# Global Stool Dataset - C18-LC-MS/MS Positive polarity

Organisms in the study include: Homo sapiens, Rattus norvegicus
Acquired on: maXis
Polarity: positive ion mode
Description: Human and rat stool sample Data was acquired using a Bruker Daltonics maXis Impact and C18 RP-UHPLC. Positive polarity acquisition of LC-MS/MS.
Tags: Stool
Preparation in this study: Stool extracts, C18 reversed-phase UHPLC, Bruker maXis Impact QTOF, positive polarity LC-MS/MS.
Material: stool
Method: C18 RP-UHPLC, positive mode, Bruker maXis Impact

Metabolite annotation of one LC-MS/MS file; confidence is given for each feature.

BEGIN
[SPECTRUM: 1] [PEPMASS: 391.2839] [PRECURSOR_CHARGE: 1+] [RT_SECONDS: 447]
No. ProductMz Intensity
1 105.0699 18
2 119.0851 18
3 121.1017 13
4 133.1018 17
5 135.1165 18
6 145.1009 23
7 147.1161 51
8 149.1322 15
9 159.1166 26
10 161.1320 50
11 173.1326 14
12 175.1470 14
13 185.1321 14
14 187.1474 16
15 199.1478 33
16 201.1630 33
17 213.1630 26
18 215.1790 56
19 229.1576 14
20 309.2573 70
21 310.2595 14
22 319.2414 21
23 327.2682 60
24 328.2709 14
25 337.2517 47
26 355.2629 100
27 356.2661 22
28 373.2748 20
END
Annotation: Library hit: 12-Ketolithocholic acid; C24H38O4; [M+H]+; CC(CCC(=O)O)C1CCC2C3CCC4CC(O)CCC4(C)C3CC(=O)C12C. (Lipids and lipid-like molecules > Steroids and steroid derivatives)

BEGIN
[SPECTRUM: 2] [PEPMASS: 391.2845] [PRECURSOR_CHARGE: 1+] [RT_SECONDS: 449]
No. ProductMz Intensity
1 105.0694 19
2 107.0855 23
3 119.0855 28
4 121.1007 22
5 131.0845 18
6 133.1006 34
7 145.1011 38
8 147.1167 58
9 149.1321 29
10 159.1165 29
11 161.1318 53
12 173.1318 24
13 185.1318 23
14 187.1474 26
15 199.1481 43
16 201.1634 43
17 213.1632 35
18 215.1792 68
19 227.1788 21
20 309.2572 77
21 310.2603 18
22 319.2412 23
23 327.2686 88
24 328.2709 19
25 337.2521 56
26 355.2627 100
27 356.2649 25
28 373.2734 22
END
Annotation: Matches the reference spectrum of 12-Ketolithocholic acid. Formula C24H38O4, ion [M+H]+, structure C(C)(CCC(=O)O)C1CCC2C3CCC4CC(O)CCC4(C)C3CC(=O)C12C. (Steroids and steroid derivatives)

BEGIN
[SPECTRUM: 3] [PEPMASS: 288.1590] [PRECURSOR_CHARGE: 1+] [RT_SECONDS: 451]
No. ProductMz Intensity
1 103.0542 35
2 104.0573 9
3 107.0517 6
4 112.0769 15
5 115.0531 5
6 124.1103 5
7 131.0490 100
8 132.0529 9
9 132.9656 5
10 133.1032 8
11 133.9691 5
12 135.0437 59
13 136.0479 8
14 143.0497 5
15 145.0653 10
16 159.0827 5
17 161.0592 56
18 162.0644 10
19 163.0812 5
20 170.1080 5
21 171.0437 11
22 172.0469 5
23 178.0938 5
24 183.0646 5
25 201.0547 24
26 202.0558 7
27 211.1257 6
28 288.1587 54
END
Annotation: Ion formula C17H22NO3+; adduct and structure open. Likely class: Benzodioxoles. Confidence 1.00.

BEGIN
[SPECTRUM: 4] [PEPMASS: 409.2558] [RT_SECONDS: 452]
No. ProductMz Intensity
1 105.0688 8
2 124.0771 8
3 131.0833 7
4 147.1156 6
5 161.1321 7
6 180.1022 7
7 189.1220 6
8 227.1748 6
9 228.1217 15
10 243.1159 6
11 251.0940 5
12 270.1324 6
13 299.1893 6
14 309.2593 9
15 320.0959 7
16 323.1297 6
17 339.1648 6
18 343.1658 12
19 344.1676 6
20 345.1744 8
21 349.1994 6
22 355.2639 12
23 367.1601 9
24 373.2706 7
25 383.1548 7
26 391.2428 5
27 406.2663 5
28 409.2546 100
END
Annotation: Unknown.

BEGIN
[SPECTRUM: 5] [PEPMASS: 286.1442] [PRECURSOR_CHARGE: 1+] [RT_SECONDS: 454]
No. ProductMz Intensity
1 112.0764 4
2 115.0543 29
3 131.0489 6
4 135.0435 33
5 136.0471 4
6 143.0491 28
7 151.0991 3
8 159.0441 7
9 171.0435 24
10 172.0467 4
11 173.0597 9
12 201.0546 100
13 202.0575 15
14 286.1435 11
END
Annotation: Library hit: Piperine; C17H19NO3; [M+H]+; c1cc(C=CC=CC(=O)N2CCCCC2)cc2c1OCO2. Compound class: Alkaloids and derivatives.

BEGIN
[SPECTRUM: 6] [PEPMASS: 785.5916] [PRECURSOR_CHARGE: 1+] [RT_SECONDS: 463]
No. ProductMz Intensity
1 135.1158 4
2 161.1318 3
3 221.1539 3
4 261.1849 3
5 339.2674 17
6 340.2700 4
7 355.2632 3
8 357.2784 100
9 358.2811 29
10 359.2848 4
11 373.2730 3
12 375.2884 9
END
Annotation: Ion formula C48H81O8+; adduct and structure open. Likely class: Steroids and steroid derivatives. Confidence 1.00.
Structure candidates for C24H40O4 [2M+H]+, most likely first: Deoxycholic acid, CC(CCC(=O)O)C1CCC2C3CCC4CC(O)CCC4(C)C3CC(O)C12C (0.30); ChenoDeoxyCholic acid, CC(CCC(=O)O)C1CCC2C3C(O)CC4CC(O)CCC4(C)C3CCC12C (0.13); Hyodeoxycholic acid, CC(CCC(=O)O)C1CCC2C3CC(O)C4CC(O)CCC4(C)C3CCC12C (0.05); CC(CCC(=O)O)C1CCC2C3CCC4CC(O)CCC4(C)C3C(O)CC12C (0.04); 1beta,3alpha-Dihydroxy-5beta-cholan-24-oic Acid, CC(CCC(=O)O)C1CCC2C3CCC4CC(O)CC(O)C4(C)C3CCC12C (0.03); not listed (0.45)

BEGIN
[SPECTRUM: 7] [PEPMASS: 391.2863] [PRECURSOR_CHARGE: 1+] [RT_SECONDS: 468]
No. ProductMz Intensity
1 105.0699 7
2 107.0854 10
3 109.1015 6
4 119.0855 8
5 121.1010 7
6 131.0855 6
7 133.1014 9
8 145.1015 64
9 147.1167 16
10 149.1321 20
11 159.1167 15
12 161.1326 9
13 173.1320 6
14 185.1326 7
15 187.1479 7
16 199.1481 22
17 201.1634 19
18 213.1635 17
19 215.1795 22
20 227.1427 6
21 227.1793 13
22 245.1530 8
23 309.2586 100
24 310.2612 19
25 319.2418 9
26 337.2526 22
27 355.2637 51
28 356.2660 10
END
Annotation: 12-Ketolithocholic acid, C24H38O4, [M+H]+, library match (level 2). SMILES CC(CCC(=O)O)C1CCC2C3CCC4CC(O)CCC4(C)C3CC(=O)C12C. Belongs to Lipids and lipid-like molecules / Steroids and steroid derivatives.

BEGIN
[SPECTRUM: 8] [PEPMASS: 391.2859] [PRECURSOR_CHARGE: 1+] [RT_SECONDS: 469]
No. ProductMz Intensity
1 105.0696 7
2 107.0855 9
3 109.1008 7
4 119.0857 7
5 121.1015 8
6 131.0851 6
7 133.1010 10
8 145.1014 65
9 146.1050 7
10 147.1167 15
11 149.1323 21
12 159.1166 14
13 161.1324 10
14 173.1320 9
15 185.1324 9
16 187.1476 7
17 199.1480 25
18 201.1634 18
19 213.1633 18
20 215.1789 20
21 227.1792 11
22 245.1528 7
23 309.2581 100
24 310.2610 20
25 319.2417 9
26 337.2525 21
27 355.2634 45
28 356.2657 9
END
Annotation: C24H38O4, seen as [M+H]+. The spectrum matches 12-Ketolithocholic acid, CC(CCC(=O)O)C1CCC2C3CCC4CC(O)CCC4(C)C3CC(=O)C12C (MSI level 2). Compound class: Lipids and lipid-like molecules > Steroids and steroid derivatives.

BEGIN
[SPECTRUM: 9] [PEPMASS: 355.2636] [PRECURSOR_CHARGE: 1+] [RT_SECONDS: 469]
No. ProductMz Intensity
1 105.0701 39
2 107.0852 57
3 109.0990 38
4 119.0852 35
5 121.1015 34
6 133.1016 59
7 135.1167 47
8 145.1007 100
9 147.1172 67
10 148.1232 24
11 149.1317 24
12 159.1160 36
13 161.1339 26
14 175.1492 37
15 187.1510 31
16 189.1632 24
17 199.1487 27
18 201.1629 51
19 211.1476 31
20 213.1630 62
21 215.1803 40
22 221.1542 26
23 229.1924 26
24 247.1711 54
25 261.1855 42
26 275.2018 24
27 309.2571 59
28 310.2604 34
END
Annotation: Ion formula C24H35O2+; adduct and structure open. Likely class: Steroids and steroid derivatives. Possibly formed in the source. Confidence 1.00.

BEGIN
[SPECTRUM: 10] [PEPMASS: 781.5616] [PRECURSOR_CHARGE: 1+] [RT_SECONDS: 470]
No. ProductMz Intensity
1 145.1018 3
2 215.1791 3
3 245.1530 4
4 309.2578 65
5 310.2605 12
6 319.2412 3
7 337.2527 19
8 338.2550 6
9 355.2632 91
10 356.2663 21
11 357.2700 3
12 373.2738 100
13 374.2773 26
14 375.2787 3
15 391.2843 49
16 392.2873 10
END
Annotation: Ion formula C48H77O8+; adduct and structure open. Likely class: Steroids and steroid derivatives. Confidence 1.00.

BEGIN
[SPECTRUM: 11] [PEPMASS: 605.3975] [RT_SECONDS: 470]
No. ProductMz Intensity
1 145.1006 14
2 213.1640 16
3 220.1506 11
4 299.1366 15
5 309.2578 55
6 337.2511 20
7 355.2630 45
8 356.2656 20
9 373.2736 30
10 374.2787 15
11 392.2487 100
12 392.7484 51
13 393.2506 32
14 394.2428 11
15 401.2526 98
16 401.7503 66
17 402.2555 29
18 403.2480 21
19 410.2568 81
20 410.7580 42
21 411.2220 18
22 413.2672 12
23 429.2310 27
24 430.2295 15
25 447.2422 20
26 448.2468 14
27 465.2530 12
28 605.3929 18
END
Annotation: No confident match or formula.

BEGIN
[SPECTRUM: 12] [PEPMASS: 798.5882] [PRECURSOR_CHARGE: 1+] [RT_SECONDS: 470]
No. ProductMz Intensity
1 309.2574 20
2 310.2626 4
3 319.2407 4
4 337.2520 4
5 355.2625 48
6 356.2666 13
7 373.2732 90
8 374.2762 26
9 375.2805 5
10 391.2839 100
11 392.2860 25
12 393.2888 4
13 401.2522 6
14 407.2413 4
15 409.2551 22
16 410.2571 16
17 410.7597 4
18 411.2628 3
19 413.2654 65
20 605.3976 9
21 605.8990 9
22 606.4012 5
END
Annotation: Ion formula C48H80NO8+; adduct and structure open. This ion alone may not settle the call. Confidence 0.90.

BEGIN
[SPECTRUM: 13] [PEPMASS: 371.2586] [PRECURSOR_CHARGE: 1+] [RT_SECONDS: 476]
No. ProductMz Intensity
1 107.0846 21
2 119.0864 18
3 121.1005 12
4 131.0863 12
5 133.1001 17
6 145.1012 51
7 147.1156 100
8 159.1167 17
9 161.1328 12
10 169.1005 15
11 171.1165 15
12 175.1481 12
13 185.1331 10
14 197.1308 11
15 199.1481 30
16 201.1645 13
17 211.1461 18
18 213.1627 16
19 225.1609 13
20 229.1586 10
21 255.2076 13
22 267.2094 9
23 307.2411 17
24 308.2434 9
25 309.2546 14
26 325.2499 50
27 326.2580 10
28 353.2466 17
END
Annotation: Ion formula C24H35O3+; adduct and structure open. Likely class: Steroids and steroid derivatives. Confidence 1.00.

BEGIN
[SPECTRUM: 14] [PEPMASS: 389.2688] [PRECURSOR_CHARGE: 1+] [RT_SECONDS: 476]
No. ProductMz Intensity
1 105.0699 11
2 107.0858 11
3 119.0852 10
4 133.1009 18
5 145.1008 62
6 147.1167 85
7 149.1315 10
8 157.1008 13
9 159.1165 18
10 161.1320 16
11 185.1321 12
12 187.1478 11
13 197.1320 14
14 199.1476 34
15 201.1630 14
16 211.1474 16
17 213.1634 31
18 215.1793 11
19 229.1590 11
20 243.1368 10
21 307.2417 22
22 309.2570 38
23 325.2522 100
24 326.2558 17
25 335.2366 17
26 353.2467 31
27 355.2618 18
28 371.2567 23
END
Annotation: Ion formula C24H37O4+; adduct and structure open. Likely class: Steroids and steroid derivatives. Confidence 1.00.

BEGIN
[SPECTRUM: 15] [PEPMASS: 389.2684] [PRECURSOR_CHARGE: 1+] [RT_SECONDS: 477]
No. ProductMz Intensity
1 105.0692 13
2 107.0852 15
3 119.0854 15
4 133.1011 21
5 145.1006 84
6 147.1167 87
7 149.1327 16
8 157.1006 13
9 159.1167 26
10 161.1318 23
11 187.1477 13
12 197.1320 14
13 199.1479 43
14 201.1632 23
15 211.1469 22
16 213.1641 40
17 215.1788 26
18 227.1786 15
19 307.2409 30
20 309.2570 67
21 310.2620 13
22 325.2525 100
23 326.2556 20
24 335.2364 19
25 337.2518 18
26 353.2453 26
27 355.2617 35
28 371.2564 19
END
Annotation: Ion formula C24H37O4+; adduct and structure open. Likely class: Steroids and steroid derivatives. Confidence 1.00.

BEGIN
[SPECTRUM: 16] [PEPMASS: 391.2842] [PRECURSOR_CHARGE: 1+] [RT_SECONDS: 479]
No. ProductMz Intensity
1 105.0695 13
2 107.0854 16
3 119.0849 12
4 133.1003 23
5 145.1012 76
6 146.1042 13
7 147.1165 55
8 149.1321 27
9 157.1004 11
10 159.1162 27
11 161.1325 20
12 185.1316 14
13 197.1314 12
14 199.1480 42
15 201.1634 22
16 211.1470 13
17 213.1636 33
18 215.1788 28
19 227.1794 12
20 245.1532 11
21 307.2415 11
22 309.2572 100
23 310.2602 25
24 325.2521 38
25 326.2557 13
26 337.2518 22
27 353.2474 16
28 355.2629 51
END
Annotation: Tentative: 12-Ketolithocholic acid (C24H38O4, [M+H]+), CC(CCC(=O)O)C1CCC2C3CCC4CC(O)CCC4(C)C3CC(=O)C12C, or a close isomer. Compound class: Steroids and steroid derivatives.

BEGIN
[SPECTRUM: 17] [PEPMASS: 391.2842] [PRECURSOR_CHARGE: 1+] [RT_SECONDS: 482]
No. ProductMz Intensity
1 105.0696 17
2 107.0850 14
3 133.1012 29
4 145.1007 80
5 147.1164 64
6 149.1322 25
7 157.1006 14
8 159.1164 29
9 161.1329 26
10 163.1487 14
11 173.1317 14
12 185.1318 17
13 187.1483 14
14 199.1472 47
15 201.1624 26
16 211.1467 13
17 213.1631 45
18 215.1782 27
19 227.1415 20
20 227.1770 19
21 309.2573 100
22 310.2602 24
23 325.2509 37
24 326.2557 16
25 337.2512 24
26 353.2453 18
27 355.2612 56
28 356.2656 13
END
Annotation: C24H38O4, [M+H]+: 12-Ketolithocholic acid or an isomer (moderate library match). CC(CCC(=O)O)C1CCC2C3CCC4CC(O)CCC4(C)C3CC(=O)C12C. Class: Lipids and lipid-like molecules / Steroids and steroid derivatives.

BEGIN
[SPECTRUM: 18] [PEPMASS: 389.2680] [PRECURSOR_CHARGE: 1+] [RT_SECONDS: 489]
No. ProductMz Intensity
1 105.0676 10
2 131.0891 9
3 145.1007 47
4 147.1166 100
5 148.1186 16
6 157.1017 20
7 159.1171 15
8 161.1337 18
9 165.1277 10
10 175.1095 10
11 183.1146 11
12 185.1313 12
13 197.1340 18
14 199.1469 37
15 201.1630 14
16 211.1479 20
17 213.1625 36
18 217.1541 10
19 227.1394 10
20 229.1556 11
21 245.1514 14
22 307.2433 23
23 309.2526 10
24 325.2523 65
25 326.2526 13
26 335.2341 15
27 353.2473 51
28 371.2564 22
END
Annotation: Ion formula C24H37O4+; adduct and structure open. Likely class: Steroids and steroid derivatives. Confidence 1.00.

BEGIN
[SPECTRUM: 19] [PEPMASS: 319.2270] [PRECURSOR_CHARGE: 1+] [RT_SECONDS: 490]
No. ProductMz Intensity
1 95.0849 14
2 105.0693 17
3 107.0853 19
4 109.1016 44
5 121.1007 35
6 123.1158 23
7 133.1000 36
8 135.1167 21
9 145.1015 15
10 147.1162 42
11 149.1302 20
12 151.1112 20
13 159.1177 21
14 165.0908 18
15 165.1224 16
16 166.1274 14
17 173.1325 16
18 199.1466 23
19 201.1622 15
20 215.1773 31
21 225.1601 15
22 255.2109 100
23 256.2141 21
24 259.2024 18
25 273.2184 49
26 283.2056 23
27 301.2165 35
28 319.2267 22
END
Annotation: Ion C20H31O3+, likely [M+H]+ of C20H30O3; structure open. Likely class: Prenol lipids. Confidence 0.92.
Structure candidates, most likely first: Isosteviol, CC12CCC3C(CCC4C(C)(C(=O)O)CCCC34C)(CC1=O)C2 as [M+H]+ (0.23); Steviol, C=C1CC23CCC4C(C)(C(=O)O)CCCC4(C)C2CCC1(O)C3 as [M+H]+ (0.12); C=C1CCC2C(C)(C(=O)O)CCCC2(C)C1CCC(=CCO)CO as [M+H-H2O]+ (0.08); not listed (0.57)

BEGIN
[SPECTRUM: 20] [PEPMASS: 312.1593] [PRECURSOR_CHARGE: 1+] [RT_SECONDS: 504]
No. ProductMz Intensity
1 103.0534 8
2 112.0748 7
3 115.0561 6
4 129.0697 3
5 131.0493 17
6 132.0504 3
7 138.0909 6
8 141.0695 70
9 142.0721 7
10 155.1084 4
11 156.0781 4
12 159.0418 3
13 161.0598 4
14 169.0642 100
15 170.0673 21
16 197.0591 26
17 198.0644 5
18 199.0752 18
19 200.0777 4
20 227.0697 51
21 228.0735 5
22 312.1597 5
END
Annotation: Ion formula C19H22NO3+; adduct and structure open. Likely class: Benzodioxoles. Confidence 1.00.
